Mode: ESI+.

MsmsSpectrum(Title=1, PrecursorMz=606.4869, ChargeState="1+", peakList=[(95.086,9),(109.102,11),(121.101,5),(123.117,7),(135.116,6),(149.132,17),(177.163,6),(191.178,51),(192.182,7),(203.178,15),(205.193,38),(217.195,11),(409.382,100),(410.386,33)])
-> Ion C40H64NO3+, likely [M+NH4]+ of C40H60O3; structure open. Likely class: Prenol lipids. Retention 1171 s.
Fragment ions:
- 409.382 = C30H49+
- 217.195 = C16H25+
- 205.193 = C15H25+
- 203.178 = C15H23+
- 191.178 = C14H23+
- 177.163 = C13H21+
- 149.132 = C11H17+
- 135.116 = C10H15+
- 123.117 = C9H15+
- 121.101 = C9H13+
- 109.102 = C8H13+
- 95.086 = C7H11+

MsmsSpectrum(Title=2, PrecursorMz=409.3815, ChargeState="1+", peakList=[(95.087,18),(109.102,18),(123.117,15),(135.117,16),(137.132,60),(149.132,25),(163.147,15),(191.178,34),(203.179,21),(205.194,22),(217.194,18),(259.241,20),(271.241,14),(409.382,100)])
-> Ion formula C30H49+; adduct and structure open. Retention 1166 s.
Fragment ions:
- 409.382 = C30H49+ (precursor)
- 271.241 = C20H31+
- 259.241 = C19H31+
- 217.194 = C16H25+
- 205.194 = C15H25+
- 203.179 = C15H23+
- 191.178 = C14H23+
- 163.147 = C12H19+
- 149.132 = C11H17+
- 137.132 = C10H17+
- 135.117 = C10H15+
- 123.117 = C9H15+
- 109.102 = C8H13+
- 95.087 = C7H11+

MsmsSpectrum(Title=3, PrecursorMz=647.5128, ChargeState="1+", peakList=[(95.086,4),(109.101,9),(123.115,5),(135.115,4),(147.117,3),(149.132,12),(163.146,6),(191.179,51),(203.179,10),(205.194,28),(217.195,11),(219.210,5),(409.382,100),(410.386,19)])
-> Ion formula C42H67N2O3+; adduct and structure open. Another ion of the same compound would help confirm this. Retention 1167 s.
Fragment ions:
- 219.210 = C16H27+
- 217.195 = C16H25+
- 205.194 = C15H25+
- 203.179 = C15H23+
- 191.179 = C14H23+
- 163.146 = C12H19+
- 149.132 = C11H17+
- 123.115 = C9H15+
- 109.101 = C8H13+

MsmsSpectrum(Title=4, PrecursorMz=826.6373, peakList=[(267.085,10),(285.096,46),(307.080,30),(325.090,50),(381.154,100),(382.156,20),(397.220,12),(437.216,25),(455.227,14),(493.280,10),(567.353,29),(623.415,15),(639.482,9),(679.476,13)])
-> No annotation. Retention 1161 s.

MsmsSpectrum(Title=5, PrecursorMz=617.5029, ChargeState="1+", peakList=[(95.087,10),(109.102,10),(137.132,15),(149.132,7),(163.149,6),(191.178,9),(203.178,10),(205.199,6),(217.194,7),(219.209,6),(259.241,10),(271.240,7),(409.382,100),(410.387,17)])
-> Ion formula C41H65N2O2+; adduct and structure open. Another ion of the same compound would help confirm this. Retention 1164 s.
Fragment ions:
- 259.241 = C19H31+
- 217.194 = C16H25+
- 203.178 = C15H23+
- 191.178 = C14H23+
- 163.149 = C12H19+
- 149.132 = C11H17+
- 137.132 = C10H17+
- 109.102 = C8H13+

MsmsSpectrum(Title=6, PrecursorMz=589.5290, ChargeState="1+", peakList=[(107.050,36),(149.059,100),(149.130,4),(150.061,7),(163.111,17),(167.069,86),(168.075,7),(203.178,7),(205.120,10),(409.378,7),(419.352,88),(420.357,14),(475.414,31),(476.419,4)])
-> Ion formula C37H69N2O3+; adduct and structure open. Another ion of the same compound would help confirm this. Retention 1153 s.
Fragment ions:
- 475.414 = C31H55O3+
- 419.352 = C27H47O3+
- 409.378 = C25H49N2O2+
- 205.120 = C13H17O2+
- 203.178 = C15H23+
- 167.069 = C9H11O3+
- 163.111 = C11H15O+
- 149.130 = C6H17N2O2+
- 149.059 = C9H9O2+
- 107.050 = C7H7O+

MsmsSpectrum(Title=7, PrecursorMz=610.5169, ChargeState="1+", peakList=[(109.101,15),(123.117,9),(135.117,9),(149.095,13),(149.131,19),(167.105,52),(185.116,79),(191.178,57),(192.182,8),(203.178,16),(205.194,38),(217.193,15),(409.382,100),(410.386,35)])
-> Ion C40H68NO3+, likely [M+NH4]+ of C40H64O3; structure open. Likely class: Prenol lipids. Retention 1152 s.
Fragment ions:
- 409.382 = C30H49+
- 217.193 = C16H25+
- 205.194 = C15H25+
- 203.178 = C15H23+
- 191.178 = C14H23+
- 185.116 = C10H17O3+
- 167.105 = C10H15O2+
- 149.131 = C11H17+
- 149.095 = C10H13O+
- 135.117 = C10H15+
- 123.117 = C9H15+
- 109.101 = C8H13+

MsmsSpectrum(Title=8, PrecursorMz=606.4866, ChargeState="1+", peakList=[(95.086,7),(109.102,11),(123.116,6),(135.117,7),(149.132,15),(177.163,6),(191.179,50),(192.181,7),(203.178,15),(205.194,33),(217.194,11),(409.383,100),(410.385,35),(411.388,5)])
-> Ion C40H64NO3+, likely [M+NH4]+ of C40H60O3; structure open. Likely class: Prenol lipids. Retention 1170 s.
Fragment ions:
- 409.383 = C30H49+
- 217.194 = C16H25+
- 205.194 = C15H25+
- 203.178 = C15H23+
- 191.179 = C14H23+
- 177.163 = C13H21+
- 149.132 = C11H17+
- 135.117 = C10H15+
- 123.116 = C9H15+
- 109.102 = C8H13+
- 95.086 = C7H11+

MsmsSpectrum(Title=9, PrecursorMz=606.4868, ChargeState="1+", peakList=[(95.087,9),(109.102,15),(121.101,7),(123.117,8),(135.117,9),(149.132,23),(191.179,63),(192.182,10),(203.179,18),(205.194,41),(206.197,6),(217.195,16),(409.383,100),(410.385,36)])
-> Ion C40H64NO3+, likely [M+NH4]+ of C40H60O3; structure open. Likely class: Prenol lipids. Retention 1168 s.
Fragment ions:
- 409.383 = C30H49+
- 217.195 = C16H25+
- 205.194 = C15H25+
- 203.179 = C15H23+
- 191.179 = C14H23+
- 149.132 = C11H17+
- 135.117 = C10H15+
- 123.117 = C9H15+
- 121.101 = C9H13+
- 109.102 = C8H13+
- 95.087 = C7H11+

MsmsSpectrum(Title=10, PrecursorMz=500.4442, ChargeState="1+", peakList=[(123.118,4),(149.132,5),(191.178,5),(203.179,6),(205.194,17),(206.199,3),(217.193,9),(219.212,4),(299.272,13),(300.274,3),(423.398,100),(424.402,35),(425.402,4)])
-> Ion C33H58NO2+, likely [M+NH4]+ of C33H54O2; structure open. Retention 1146 s.
Fragment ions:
- 423.398 = C31H51+ (loss of C2H7NO2)
- 299.272 = C22H35+
- 219.212 = C16H27+
- 217.193 = C16H25+
- 205.194 = C15H25+
- 203.179 = C15H23+
- 191.178 = C14H23+
- 149.132 = C11H17+
- 123.118 = C9H15+

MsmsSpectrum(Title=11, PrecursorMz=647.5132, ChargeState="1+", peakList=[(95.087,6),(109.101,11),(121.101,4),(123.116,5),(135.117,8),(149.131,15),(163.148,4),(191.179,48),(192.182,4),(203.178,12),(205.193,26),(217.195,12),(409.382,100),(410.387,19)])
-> Ion formula C42H67N2O3+; adduct and structure open. Another ion of the same compound would help confirm this. Retention 1169 s.
Fragment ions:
- 217.195 = C16H25+
- 205.193 = C15H25+
- 203.178 = C15H23+
- 191.179 = C14H23+
- 163.148 = C12H19+
- 149.131 = C11H17+
- 135.117 = C10H15+
- 123.116 = C9H15+
- 121.101 = C9H13+
- 109.101 = C8H13+
- 95.087 = C7H11+

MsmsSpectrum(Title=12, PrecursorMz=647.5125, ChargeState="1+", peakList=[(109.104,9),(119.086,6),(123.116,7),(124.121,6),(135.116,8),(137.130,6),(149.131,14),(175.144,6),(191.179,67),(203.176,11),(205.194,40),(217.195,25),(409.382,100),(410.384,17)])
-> Ion formula C42H67N2O3+; adduct and structure open. Another ion of the same compound would help confirm this. Retention 1156 s.
Fragment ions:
- 217.195 = C16H25+
- 205.194 = C15H25+
- 203.176 = C10H23N2O2+
- 191.179 = C14H23+
- 175.144 = C8H19N2O2+
- 149.131 = C11H17+
- 135.116 = C10H15+
- 123.116 = C9H15+
- 119.086 = C9H11+

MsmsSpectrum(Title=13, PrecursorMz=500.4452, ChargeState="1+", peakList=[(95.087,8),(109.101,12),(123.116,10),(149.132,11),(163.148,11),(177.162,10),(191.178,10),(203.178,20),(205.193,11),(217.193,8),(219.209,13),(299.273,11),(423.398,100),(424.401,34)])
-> Ion C33H58NO2+, likely [M+NH4]+ of C33H54O2; structure open. Retention 1140 s.
Fragment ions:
- 423.398 = C31H51+ (loss of C2H7NO2)
- 299.273 = C22H35+
- 219.209 = C16H27+
- 217.193 = C16H25+
- 205.193 = C15H25+
- 203.178 = C15H23+
- 191.178 = C14H23+
- 177.162 = C13H21+
- 163.148 = C12H19+
- 149.132 = C11H17+
- 123.116 = C9H15+
- 109.101 = C8H13+
- 95.087 = C7H11+

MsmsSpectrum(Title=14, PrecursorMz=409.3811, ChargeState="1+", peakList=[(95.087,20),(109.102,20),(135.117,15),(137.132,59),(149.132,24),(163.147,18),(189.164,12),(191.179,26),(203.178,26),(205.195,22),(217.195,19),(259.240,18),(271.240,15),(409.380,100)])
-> Ion formula C30H49+; adduct and structure open. Retention 1164 s.
Fragment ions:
- 409.380 = C30H49+ (precursor)
- 271.240 = C20H31+
- 259.240 = C19H31+
- 217.195 = C16H25+
- 205.195 = C15H25+
- 203.178 = C15H23+
- 191.179 = C14H23+
- 189.164 = C14H21+
- 163.147 = C12H19+
- 149.132 = C11H17+
- 137.132 = C10H17+
- 135.117 = C10H15+
- 109.102 = C8H13+
- 95.087 = C7H11+

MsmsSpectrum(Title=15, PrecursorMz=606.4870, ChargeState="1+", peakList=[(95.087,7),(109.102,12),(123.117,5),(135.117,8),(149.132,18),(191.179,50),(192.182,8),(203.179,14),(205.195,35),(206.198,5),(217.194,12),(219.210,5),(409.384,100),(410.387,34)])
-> Ion C40H64NO3+, likely [M+NH4]+ of C40H60O3; structure open. Likely class: Prenol lipids. Retention 1168 s.
Fragment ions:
- 409.384 = C30H49+
- 219.210 = C16H27+
- 217.194 = C16H25+
- 205.195 = C15H25+
- 203.179 = C15H23+
- 191.179 = C14H23+
- 149.132 = C11H17+
- 135.117 = C10H15+
- 123.117 = C9H15+
- 109.102 = C8H13+
- 95.087 = C7H11+

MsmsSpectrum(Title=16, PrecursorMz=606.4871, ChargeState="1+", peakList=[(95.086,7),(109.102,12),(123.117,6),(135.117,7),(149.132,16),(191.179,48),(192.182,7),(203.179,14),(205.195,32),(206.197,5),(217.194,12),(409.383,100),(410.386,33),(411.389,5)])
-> Ion C40H64NO3+, likely [M+NH4]+ of C40H60O3; structure open. Likely class: Prenol lipids. Retention 1169 s.
Fragment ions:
- 409.383 = C30H49+
- 217.194 = C16H25+
- 205.195 = C15H25+
- 203.179 = C15H23+
- 191.179 = C14H23+
- 149.132 = C11H17+
- 135.117 = C10H15+
- 123.117 = C9H15+
- 109.102 = C8H13+
- 95.086 = C7H11+

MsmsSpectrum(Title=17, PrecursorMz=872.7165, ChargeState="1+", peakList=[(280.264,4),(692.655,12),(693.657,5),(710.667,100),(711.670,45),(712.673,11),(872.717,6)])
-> Ion formula C50H98NO10+; adduct and structure open. Likely class: Sphingolipids. Retention 1165 s.
Fragment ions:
- 872.717 = C50H98NO10+ (precursor)
- 710.667 = C44H88NO5+
- 692.655 = C44H86NO4+
- 280.264 = C18H34NO+

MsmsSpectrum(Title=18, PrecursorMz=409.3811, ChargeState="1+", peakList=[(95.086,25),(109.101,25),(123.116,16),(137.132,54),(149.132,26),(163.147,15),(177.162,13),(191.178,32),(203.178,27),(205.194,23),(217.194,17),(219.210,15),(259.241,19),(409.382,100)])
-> Ion formula C30H49+; adduct and structure open. Retention 1173 s.
Fragment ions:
- 409.382 = C30H49+ (precursor)
- 259.241 = C19H31+
- 219.210 = C16H27+
- 217.194 = C16H25+
- 205.194 = C15H25+
- 203.178 = C15H23+
- 191.178 = C14H23+
- 177.162 = C13H21+
- 163.147 = C12H19+
- 149.132 = C11H17+
- 137.132 = C10H17+
- 123.116 = C9H15+
- 109.101 = C8H13+
- 95.086 = C7H11+

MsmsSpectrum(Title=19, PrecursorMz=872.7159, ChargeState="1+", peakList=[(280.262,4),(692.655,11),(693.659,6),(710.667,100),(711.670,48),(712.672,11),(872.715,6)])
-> Ion formula C50H98NO10+; adduct and structure open. Likely class: Sphingolipids. Retention 1164 s.
Fragment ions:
- 872.715 = C50H98NO10+ (precursor)
- 710.667 = C44H88NO5+
- 692.655 = C44H86NO4+
- 280.262 = C18H34NO+

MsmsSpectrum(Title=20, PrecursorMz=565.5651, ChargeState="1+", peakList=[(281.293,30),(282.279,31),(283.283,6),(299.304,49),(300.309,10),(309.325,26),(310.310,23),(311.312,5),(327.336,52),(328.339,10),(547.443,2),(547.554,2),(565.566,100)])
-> Ion formula C36H73N2O2+; adduct and structure open. Retention 1158 s.
Fragment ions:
- 565.566 = C36H73N2O2+ (precursor)
- 327.336 = C20H43N2O+
- 310.310 = C20H40NO+
- 309.325 = C20H41N2+
- 299.304 = C18H39N2O+
- 282.279 = C18H36NO+
- 281.293 = C18H37N2+

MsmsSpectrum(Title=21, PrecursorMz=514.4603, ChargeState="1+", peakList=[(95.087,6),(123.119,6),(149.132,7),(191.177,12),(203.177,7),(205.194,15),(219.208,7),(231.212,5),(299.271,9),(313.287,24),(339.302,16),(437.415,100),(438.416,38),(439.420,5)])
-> Ion C34H60NO2+, likely [M+NH4]+ of C34H56O2; structure open. Retention 1182 s.
Structure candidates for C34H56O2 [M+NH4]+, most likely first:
- 10% CCC(CCC(C)C1CCC2(C)C3=C(CCC12C)C1(C)CCC(OC(C)=O)C(C)(C)C1CC3)=C(C)C
- 90% none of these
Fragment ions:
- 437.415 = C32H53+ (loss of C2H7NO2)
- 339.302 = C25H39+
- 313.287 = C23H37+
- 299.271 = C22H35+
- 231.212 = C17H27+
- 219.208 = C16H27+
- 205.194 = C15H25+
- 203.177 = C15H23+
- 191.177 = C14H23+
- 149.132 = C11H17+
- 95.087 = C7H11+

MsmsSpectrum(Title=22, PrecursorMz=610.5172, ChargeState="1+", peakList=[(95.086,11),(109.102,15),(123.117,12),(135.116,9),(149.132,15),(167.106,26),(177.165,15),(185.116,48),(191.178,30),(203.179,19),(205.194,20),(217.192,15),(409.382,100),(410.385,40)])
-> Ion C40H68NO3+, likely [M+NH4]+ of C40H64O3; structure open. Likely class: Prenol lipids. Retention 1144 s.
Fragment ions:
- 409.382 = C30H49+
- 217.192 = C16H25+
- 205.194 = C15H25+
- 203.179 = C15H23+
- 191.178 = C14H23+
- 185.116 = C10H17O3+
- 177.165 = C13H21+
- 167.106 = C10H15O2+
- 149.132 = C11H17+
- 135.116 = C10H15+
- 123.117 = C9H15+
- 109.102 = C8H13+
- 95.086 = C7H11+

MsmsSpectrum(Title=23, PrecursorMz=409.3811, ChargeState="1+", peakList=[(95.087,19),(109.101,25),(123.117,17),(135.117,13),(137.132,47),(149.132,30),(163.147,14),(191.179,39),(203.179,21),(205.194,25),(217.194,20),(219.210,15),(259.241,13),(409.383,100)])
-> Ion formula C30H49+; adduct and structure open. Retention 1172 s.
Fragment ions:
- 409.383 = C30H49+ (precursor)
- 259.241 = C19H31+
- 219.210 = C16H27+
- 217.194 = C16H25+
- 205.194 = C15H25+
- 203.179 = C15H23+
- 191.179 = C14H23+
- 163.147 = C12H19+
- 149.132 = C11H17+
- 137.132 = C10H17+
- 135.117 = C10H15+
- 123.117 = C9H15+
- 109.101 = C8H13+
- 95.087 = C7H11+

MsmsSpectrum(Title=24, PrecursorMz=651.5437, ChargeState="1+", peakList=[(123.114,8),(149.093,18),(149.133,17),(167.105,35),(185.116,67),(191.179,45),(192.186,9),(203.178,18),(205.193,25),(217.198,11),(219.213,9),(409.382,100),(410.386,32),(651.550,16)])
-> Ion formula C42H71N2O3+; adduct and structure open. Another ion of the same compound would help confirm this. Retention 1153 s.
Fragment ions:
- 651.550 = C42H71N2O3+ (precursor)
- 203.178 = C15H23+
- 191.179 = C14H23+
- 185.116 = C10H17O3+
- 167.105 = C10H15O2+
- 149.133 = C11H17+
- 149.093 = C5H13N2O3+

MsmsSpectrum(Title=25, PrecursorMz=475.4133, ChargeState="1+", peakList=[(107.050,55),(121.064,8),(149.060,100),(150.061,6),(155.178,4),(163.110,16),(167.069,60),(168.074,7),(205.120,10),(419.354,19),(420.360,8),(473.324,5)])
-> Ion C31H55O3+, likely [M+H]+ of C31H54O3; structure open. Likely class: Fatty Acyls. Retention 1153 s.
Structure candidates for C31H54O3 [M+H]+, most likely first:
- 60% octadecyl 3-(3-tert-butyl-4-hydroxyphenyl)propanoate, CCCCCCCCCCCCCCCCCCOC(=O)CCc1ccc(O)c(C(C)(C)C)c1
- 4% tetradecyl 3-(3,5-ditert-butyl-4-hydroxyphenyl)propanoate, CCCCCCCCCCCCCCOC(=O)CCc1cc(C(C)(C)C)c(O)c(C(C)(C)C)c1
- 36% none of these
Fragment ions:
- 419.354 = C27H47O3+ (loss of C4H8)
- 205.120 = C13H17O2+
- 167.069 = C9H11O3+
- 163.110 = C11H15O+
- 155.178 = C11H23+
- 149.060 = C9H9O2+
- 121.064 = C8H9O+
- 107.050 = C7H7O+

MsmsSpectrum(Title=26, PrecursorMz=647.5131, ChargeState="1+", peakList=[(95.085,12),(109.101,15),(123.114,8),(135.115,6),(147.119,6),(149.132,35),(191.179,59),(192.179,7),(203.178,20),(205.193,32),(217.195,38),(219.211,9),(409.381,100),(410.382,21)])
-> Ion formula C42H67N2O3+; adduct and structure open. Another ion of the same compound would help confirm this. Retention 1155 s.
Fragment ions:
- 410.382 = C29H48N+
- 219.211 = C16H27+
- 217.195 = C16H25+
- 203.178 = C15H23+
- 191.179 = C14H23+
- 149.132 = C11H17+
- 135.115 = C10H15+
- 109.101 = C8H13+
- 95.085 = C7H11+

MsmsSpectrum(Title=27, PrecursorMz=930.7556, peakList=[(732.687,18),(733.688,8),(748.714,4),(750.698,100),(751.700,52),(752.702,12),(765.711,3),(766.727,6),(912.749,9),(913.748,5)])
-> Unassigned. Retention 1146 s.

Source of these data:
Source given for the study: eudicotyledons
Instrument: Maxis II q-TOF
Preparation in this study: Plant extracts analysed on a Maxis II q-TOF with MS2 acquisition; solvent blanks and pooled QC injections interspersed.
Material: main branch
Study: Various plant parts
Keywords: Euphorbia, LC-MS
